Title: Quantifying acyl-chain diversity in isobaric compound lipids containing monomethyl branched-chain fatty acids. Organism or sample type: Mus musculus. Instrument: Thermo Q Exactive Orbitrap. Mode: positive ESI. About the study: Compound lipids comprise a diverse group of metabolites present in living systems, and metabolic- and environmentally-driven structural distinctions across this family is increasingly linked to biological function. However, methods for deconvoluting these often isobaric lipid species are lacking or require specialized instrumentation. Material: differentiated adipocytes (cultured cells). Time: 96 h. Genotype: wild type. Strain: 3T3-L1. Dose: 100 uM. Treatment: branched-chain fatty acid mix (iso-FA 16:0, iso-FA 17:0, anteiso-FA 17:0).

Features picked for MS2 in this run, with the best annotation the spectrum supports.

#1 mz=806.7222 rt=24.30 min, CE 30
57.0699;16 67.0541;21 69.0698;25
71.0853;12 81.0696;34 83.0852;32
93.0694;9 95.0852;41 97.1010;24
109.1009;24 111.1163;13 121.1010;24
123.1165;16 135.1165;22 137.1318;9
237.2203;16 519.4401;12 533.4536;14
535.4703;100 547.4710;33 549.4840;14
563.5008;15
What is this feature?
Level 3: TG 47:2 | C50H92O6 | [M+NH4]+. Sum composition; the individual chains are not resolved.
Peak formulas, by exact mass: 563.5008 C36H67O4+; 547.4710 C35H63O4+; 535.4703 C34H63O4+; 533.4536 C34H61O4+; 519.4401 C33H59O4+; 237.2203 C16H29O+; 137.1318 C10H17+; 135.1165 C10H15+; 123.1165 C9H15+; 121.1010 C9H13+; 111.1163 C8H15+; 109.1009 C8H13+; 97.1010 C7H13+; 95.0852 C7H11+; 93.0694 C7H9+; 83.0852 C6H11+; 81.0696 C6H9+; 71.0853 C5H11+; 69.0698 C5H9+; 67.0541 C5H7+; 57.0699 C4H9+

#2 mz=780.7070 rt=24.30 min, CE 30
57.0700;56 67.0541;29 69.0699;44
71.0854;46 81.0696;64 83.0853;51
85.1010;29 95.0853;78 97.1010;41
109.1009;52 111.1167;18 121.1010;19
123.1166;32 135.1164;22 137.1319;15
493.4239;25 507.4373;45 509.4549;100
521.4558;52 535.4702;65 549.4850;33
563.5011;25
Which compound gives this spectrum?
[M+NH4]+ of TG 45:1, C48H90O6 (rule-based lipid annotation). Sum composition; the individual chains are not resolved.
Peak formulas, by exact mass: 563.5011 C36H67O4+; 549.4850 C35H65O4+; 535.4702 C34H63O4+; 521.4558 C33H61O4+; 509.4549 C32H61O4+; 493.4239 C31H57O4+; 137.1319 C10H17+; 135.1164 C10H15+; 123.1166 C9H15+; 121.1010 C9H13+; 111.1167 C8H15+; 109.1009 C8H13+; 97.1010 C7H13+; 95.0853 C7H11+; 85.1010 C6H13+; 83.0853 C6H11+; 81.0696 C6H9+; 71.0854 C5H11+; 69.0699 C5H9+; 67.0541 C5H7+; 57.0700 C4H9+

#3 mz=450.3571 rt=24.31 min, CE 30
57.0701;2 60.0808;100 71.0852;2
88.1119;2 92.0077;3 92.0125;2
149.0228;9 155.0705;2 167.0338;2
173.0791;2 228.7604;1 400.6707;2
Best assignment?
Ion formula C27H48NO4+; adduct and structure open. Estimated probability 0.97.
Peak formulas, by exact mass: 149.0228 C8H5O3+; 60.0808 C3H10N+

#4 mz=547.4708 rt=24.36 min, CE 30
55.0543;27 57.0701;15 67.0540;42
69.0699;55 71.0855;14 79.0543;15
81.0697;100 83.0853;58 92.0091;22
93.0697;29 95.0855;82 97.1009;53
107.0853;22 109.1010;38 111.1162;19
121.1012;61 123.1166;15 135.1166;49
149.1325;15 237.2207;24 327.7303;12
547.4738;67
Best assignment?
Ion formula C35H63O4+; adduct and structure open. Likely class: Glycerolipids. Estimated probability 0.99.
Peak formulas, by exact mass: 547.4738 C35H63O4+ (precursor); 237.2207 C16H29O+; 149.1325 C11H17+; 135.1166 C10H15+; 123.1166 C9H15+; 121.1012 C9H13+; 111.1162 C8H15+; 109.1010 C8H13+; 107.0853 C8H11+; 97.1009 C7H13+; 95.0855 C7H11+; 93.0697 C7H9+; 83.0853 C6H11+; 81.0697 C6H9+; 79.0543 C6H7+; 71.0855 C5H11+; 69.0699 C5H9+; 67.0540 C5H7+; 57.0701 C4H9+; 55.0543 C4H7+

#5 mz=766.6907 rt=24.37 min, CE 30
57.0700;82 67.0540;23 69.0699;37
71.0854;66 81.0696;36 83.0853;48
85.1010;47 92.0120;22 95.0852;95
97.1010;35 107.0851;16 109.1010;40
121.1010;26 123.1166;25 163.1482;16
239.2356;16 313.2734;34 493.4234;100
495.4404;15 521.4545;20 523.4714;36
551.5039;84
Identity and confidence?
Level 3: TG 44:1 | C47H88O6 | [M+NH4]+.
Peak formulas, by exact mass: 551.5039 C35H67O4+; 523.4714 C33H63O4+; 521.4545 C33H61O4+; 495.4404 C31H59O4+; 493.4234 C31H57O4+; 313.2734 C19H37O3+; 239.2356 C16H31O+; 163.1482 C12H19+; 123.1166 C9H15+; 121.1010 C9H13+; 109.1010 C8H13+; 107.0851 C8H11+; 97.1010 C7H13+; 95.0852 C7H11+; 85.1010 C6H13+; 83.0853 C6H11+; 81.0696 C6H9+; 71.0854 C5H11+; 69.0699 C5H9+; 67.0540 C5H7+; 57.0700 C4H9+

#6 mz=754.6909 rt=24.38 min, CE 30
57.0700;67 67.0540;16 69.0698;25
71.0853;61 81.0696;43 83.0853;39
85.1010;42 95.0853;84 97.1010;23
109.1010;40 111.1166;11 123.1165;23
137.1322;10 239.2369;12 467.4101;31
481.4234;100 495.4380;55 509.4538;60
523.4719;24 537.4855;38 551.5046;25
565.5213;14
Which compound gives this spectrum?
Lipid: TG 43:0 (C46H88O6, [M+NH4]+).
Peak formulas, by exact mass: 537.4855 C34H65O4+; 523.4719 C33H63O4+; 509.4538 C32H61O4+; 481.4234 C30H57O4+; 239.2369 C16H31O+; 137.1322 C10H17+; 123.1165 C9H15+; 111.1166 C8H15+; 109.1010 C8H13+; 97.1010 C7H13+; 95.0853 C7H11+; 85.1010 C6H13+; 83.0853 C6H11+; 81.0696 C6H9+; 71.0853 C5H11+; 69.0698 C5H9+; 67.0540 C5H7+; 57.0700 C4H9+

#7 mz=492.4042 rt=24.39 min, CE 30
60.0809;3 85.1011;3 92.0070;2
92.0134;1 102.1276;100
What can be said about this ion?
Best ion formula, uncertain: C30H54NO4+. Estimated probability 0.81.

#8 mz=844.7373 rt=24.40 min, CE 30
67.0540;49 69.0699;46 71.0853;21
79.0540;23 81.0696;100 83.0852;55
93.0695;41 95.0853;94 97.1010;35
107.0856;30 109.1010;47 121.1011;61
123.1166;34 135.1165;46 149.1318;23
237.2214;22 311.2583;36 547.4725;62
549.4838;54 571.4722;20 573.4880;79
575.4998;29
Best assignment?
Lipid: TG 50:4 (C53H94O6, [M+NH4]+). Only the total of carbons and double bonds is known.
Peak formulas, by exact mass: 573.4880 C37H65O4+; 571.4722 C37H63O4+; 547.4725 C35H63O4+; 311.2583 C19H35O3+; 237.2214 C16H29O+; 149.1318 C11H17+; 135.1165 C10H15+; 123.1166 C9H15+; 121.1011 C9H13+; 109.1010 C8H13+; 107.0856 C8H11+; 97.1010 C7H13+; 95.0853 C7H11+; 93.0695 C7H9+; 83.0852 C6H11+; 81.0696 C6H9+; 79.0540 C6H7+; 71.0853 C5H11+; 69.0699 C5H9+; 67.0540 C5H7+

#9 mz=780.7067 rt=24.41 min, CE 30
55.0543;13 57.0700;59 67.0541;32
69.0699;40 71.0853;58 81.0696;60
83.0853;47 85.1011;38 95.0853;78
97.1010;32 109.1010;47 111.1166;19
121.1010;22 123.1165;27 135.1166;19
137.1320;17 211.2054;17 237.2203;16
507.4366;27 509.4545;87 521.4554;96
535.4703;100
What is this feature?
triacylglycerol; TG 45:1; C48H90O6; [M+NH4]+.
Peak formulas, by exact mass: 535.4703 C34H63O4+; 521.4554 C33H61O4+; 509.4545 C32H61O4+; 237.2203 C16H29O+; 211.2054 C14H27O+; 137.1320 C10H17+; 135.1166 C10H15+; 123.1165 C9H15+; 121.1010 C9H13+; 111.1166 C8H15+; 109.1010 C8H13+; 97.1010 C7H13+; 95.0853 C7H11+; 85.1011 C6H13+; 83.0853 C6H11+; 81.0696 C6H9+; 71.0853 C5H11+; 69.0699 C5H9+; 67.0541 C5H7+; 57.0700 C4H9+; 55.0543 C4H7+

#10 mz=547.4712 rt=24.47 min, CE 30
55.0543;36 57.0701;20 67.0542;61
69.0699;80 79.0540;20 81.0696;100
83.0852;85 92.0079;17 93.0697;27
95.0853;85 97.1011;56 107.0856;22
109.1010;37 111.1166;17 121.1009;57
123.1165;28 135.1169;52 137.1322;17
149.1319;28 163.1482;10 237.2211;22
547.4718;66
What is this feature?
Ion formula C35H63O4+; adduct and structure open. Likely class: Glycerolipids. Estimated probability 0.99.
Peak formulas, by exact mass: 547.4718 C35H63O4+ (precursor); 237.2211 C16H29O+; 163.1482 C12H19+; 149.1319 C11H17+; 137.1322 C10H17+; 135.1169 C10H15+; 123.1165 C9H15+; 121.1009 C9H13+; 111.1166 C8H15+; 109.1010 C8H13+; 107.0856 C8H11+; 97.1011 C7H13+; 95.0853 C7H11+; 93.0697 C7H9+; 83.0852 C6H11+; 81.0696 C6H9+; 79.0540 C6H7+; 69.0699 C5H9+; 67.0542 C5H7+; 57.0701 C4H9+; 55.0543 C4H7+

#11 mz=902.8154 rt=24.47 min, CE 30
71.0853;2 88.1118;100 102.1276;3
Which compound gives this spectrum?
Ion formula C57H108NO6+; adduct and structure open. Likely class: Glycerolipids. Estimated probability 0.98.

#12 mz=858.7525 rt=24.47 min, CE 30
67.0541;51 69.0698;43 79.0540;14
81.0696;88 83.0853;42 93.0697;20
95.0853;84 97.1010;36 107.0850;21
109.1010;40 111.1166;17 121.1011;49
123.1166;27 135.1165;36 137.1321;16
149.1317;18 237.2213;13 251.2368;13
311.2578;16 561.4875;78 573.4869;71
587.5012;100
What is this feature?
Lipid: TG 51:4 (C54H96O6, [M+NH4]+).
Peak formulas, by exact mass: 587.5012 C38H67O4+; 573.4869 C37H65O4+; 561.4875 C36H65O4+; 311.2578 C19H35O3+; 251.2368 C17H31O+; 237.2213 C16H29O+; 149.1317 C11H17+; 137.1321 C10H17+; 135.1165 C10H15+; 123.1166 C9H15+; 121.1011 C9H13+; 111.1166 C8H15+; 109.1010 C8H13+; 107.0850 C8H11+; 97.1010 C7H13+; 95.0853 C7H11+; 93.0697 C7H9+; 83.0853 C6H11+; 81.0696 C6H9+; 79.0540 C6H7+; 69.0698 C5H9+; 67.0541 C5H7+

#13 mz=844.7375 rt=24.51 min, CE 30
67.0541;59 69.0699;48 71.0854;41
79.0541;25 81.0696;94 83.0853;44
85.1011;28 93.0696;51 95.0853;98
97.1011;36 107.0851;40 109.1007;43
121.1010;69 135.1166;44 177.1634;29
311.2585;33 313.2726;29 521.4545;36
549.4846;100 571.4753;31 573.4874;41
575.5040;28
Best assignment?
Level 3: TG 50:4 | C53H94O6 | [M+NH4]+.
Peak formulas, by exact mass: 573.4874 C37H65O4+; 521.4545 C33H61O4+; 313.2726 C19H37O3+; 177.1634 C13H21+; 135.1166 C10H15+; 121.1010 C9H13+; 109.1007 C8H13+; 107.0851 C8H11+; 97.1011 C7H13+; 95.0853 C7H11+; 93.0696 C7H9+; 85.1011 C6H13+; 83.0853 C6H11+; 81.0696 C6H9+; 79.0541 C6H7+; 71.0854 C5H11+; 69.0699 C5H9+; 67.0541 C5H7+

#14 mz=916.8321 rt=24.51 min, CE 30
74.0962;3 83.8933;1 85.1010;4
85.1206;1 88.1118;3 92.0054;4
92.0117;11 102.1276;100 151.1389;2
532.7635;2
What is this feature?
Ion formula C58H110NO6+; adduct and structure open. Likely class: Glycerolipids. Estimated probability 0.91.
Peak formulas, by exact mass: 85.1010 C6H13+

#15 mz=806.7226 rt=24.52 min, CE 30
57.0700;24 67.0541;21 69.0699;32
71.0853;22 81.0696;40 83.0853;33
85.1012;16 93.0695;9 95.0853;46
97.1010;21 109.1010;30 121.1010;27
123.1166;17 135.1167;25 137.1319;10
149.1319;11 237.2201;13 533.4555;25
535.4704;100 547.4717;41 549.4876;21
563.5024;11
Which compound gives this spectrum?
Level 3: TG 47:2 | C50H92O6 | [M+NH4]+. Only the total of carbons and double bonds is known.
Peak formulas, by exact mass: 563.5024 C36H67O4+; 549.4876 C35H65O4+; 547.4717 C35H63O4+; 535.4704 C34H63O4+; 533.4555 C34H61O4+; 237.2201 C16H29O+; 149.1319 C11H17+; 137.1319 C10H17+; 135.1167 C10H15+; 123.1166 C9H15+; 121.1010 C9H13+; 109.1010 C8H13+; 97.1010 C7H13+; 95.0853 C7H11+; 93.0695 C7H9+; 85.1012 C6H13+; 83.0853 C6H11+; 81.0696 C6H9+; 71.0853 C5H11+; 69.0699 C5H9+; 67.0541 C5H7+; 57.0700 C4H9+

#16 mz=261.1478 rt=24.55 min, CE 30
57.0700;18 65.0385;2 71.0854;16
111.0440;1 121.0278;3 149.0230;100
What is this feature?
Ion formula C16H21O3+; adduct and structure open. Likely class: Benzene and substituted derivatives. Estimated probability 1.00.
Peak formulas, by exact mass: 149.0230 C8H5O3+ (loss of C8H16); 71.0854 C5H11+ (loss of C11H10O3); 57.0700 C4H9+

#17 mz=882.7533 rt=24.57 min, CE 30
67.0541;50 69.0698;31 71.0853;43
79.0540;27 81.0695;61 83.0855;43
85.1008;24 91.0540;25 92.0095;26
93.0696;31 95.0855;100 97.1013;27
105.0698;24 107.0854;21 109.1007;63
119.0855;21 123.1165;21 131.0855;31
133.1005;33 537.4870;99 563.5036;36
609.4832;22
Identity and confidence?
Best ion formula, uncertain: C56H100NO6+.
Peak formulas, by exact mass: 563.5036 C36H67O4+; 537.4870 C34H65O4+; 133.1005 C10H13+; 131.0855 C10H11+; 123.1165 C9H15+; 119.0855 C9H11+; 109.1007 C8H13+; 107.0854 C8H11+; 105.0698 C8H9+; 97.1013 C7H13+; 95.0855 C7H11+; 93.0696 C7H9+; 91.0540 C7H7+; 85.1008 C6H13+; 83.0855 C6H11+; 81.0695 C6H9+; 79.0540 C6H7+; 71.0853 C5H11+; 69.0698 C5H9+; 67.0541 C5H7+

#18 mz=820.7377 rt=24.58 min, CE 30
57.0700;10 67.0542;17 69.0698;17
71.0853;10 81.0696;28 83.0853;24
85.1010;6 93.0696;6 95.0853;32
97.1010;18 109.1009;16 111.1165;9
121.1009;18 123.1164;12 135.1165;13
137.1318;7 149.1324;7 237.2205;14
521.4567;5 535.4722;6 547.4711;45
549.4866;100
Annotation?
Lipid: TG 48:2 (C51H94O6, [M+NH4]+).
Peak formulas, by exact mass: 549.4866 C35H65O4+; 547.4711 C35H63O4+; 535.4722 C34H63O4+; 521.4567 C33H61O4+; 237.2205 C16H29O+; 149.1324 C11H17+; 137.1318 C10H17+; 135.1165 C10H15+; 123.1164 C9H15+; 121.1009 C9H13+; 111.1165 C8H15+; 109.1009 C8H13+; 97.1010 C7H13+; 95.0853 C7H11+; 93.0696 C7H9+; 85.1010 C6H13+; 83.0853 C6H11+; 81.0696 C6H9+; 71.0853 C5H11+; 69.0698 C5H9+; 67.0542 C5H7+; 57.0700 C4H9+

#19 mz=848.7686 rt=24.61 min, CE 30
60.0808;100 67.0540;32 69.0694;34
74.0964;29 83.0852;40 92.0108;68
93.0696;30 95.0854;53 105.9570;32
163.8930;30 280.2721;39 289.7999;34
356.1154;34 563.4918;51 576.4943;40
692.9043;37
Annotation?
Ion formula C53H102NO6+; adduct and structure open. Estimated probability 0.95.
Peak formulas, by exact mass: 95.0854 C7H11+; 93.0696 C7H9+; 83.0852 C6H11+; 69.0694 C5H9+; 67.0540 C5H7+

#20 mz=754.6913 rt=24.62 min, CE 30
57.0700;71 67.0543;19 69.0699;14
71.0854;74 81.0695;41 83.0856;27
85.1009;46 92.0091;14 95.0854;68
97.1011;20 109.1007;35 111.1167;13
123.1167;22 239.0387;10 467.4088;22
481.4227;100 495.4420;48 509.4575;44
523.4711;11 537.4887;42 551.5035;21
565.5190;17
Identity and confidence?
Level 3: TG 43:0 | C46H88O6 | [M+NH4]+.
Peak formulas, by exact mass: 565.5190 C36H69O4+ (loss of C10H23NO2); 551.5035 C35H67O4+; 523.4711 C33H63O4+; 481.4227 C30H57O4+; 467.4088 C29H55O4+; 123.1167 C9H15+; 111.1167 C8H15+; 109.1007 C8H13+; 97.1011 C7H13+; 95.0854 C7H11+; 85.1009 C6H13+; 83.0856 C6H11+; 81.0695 C6H9+; 71.0854 C5H11+; 69.0699 C5H9+; 67.0543 C5H7+; 57.0700 C4H9+

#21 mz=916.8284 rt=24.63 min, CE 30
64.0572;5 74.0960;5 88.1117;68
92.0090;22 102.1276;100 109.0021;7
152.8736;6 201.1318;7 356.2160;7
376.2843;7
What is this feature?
Ion formula C58H110NO6+; adduct and structure open. Likely class: Glycerolipids. Estimated probability 0.91.
Peak formulas, by exact mass: 376.2843 C23H38NO3+

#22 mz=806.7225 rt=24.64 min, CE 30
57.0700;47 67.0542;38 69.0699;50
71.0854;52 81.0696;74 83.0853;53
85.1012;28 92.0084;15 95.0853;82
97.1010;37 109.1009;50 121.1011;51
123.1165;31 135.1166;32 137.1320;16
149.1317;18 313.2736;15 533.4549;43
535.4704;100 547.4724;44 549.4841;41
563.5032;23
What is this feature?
Lipid: TG 47:2 (C50H92O6, [M+NH4]+). Sum composition; the individual chains are not resolved.
Peak formulas, by exact mass: 563.5032 C36H67O4+; 547.4724 C35H63O4+; 535.4704 C34H63O4+; 533.4549 C34H61O4+; 313.2736 C19H37O3+; 149.1317 C11H17+; 137.1320 C10H17+; 135.1166 C10H15+; 123.1165 C9H15+; 121.1011 C9H13+; 109.1009 C8H13+; 97.1010 C7H13+; 95.0853 C7H11+; 85.1012 C6H13+; 83.0853 C6H11+; 81.0696 C6H9+; 71.0854 C5H11+; 69.0699 C5H9+; 67.0542 C5H7+; 57.0700 C4H9+

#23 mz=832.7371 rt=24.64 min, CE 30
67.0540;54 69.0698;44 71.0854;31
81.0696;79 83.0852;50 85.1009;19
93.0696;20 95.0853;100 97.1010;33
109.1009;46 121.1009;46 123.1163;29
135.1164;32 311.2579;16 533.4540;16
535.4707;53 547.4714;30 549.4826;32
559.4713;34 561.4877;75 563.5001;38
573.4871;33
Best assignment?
[M+NH4]+ of TG 49:3, C52H94O6 (rule-based lipid annotation). Sum composition; the individual chains are not resolved.
Peak formulas, by exact mass: 573.4871 C37H65O4+; 561.4877 C36H65O4+; 559.4713 C36H63O4+; 547.4714 C35H63O4+; 535.4707 C34H63O4+; 533.4540 C34H61O4+; 311.2579 C19H35O3+; 135.1164 C10H15+; 123.1163 C9H15+; 121.1009 C9H13+; 109.1009 C8H13+; 97.1010 C7H13+; 95.0853 C7H11+; 93.0696 C7H9+; 85.1009 C6H13+; 83.0852 C6H11+; 81.0696 C6H9+; 71.0854 C5H11+; 69.0698 C5H9+; 67.0540 C5H7+

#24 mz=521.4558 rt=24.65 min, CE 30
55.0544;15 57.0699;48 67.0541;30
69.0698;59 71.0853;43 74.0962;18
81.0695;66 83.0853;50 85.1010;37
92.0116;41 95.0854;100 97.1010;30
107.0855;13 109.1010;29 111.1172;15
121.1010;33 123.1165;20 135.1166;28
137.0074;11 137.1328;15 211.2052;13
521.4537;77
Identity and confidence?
Ion C33H61O4+, likely [M+H-H2O]+ of C33H62O5; structure open. Likely class: Glycerolipids. Estimated probability 0.92.
Peak formulas, by exact mass: 521.4537 C33H61O4+ (precursor); 211.2052 C14H27O+; 137.1328 C10H17+; 135.1166 C10H15+; 123.1165 C9H15+; 121.1010 C9H13+; 111.1172 C8H15+; 109.1010 C8H13+; 107.0855 C8H11+; 97.1010 C7H13+; 95.0854 C7H11+; 85.1010 C6H13+; 83.0853 C6H11+; 81.0695 C6H9+; 71.0853 C5H11+; 69.0698 C5H9+; 67.0541 C5H7+; 57.0699 C4H9+; 55.0544 C4H7+

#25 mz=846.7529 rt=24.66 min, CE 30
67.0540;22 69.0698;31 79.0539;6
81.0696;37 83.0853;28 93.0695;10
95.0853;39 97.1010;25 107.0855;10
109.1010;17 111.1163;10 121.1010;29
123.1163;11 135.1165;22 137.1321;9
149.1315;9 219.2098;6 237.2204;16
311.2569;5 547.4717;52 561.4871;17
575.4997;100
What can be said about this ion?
Level 3: TG 50:3 | C53H96O6 | [M+NH4]+.
Peak formulas, by exact mass: 561.4871 C36H65O4+; 547.4717 C35H63O4+; 311.2569 C19H35O3+; 237.2204 C16H29O+; 219.2098 C16H27+; 149.1315 C11H17+; 137.1321 C10H17+; 135.1165 C10H15+; 123.1163 C9H15+; 121.1010 C9H13+; 111.1163 C8H15+; 109.1010 C8H13+; 107.0855 C8H11+; 97.1010 C7H13+; 95.0853 C7H11+; 93.0695 C7H9+; 83.0853 C6H11+; 81.0696 C6H9+; 79.0539 C6H7+; 69.0698 C5H9+; 67.0540 C5H7+
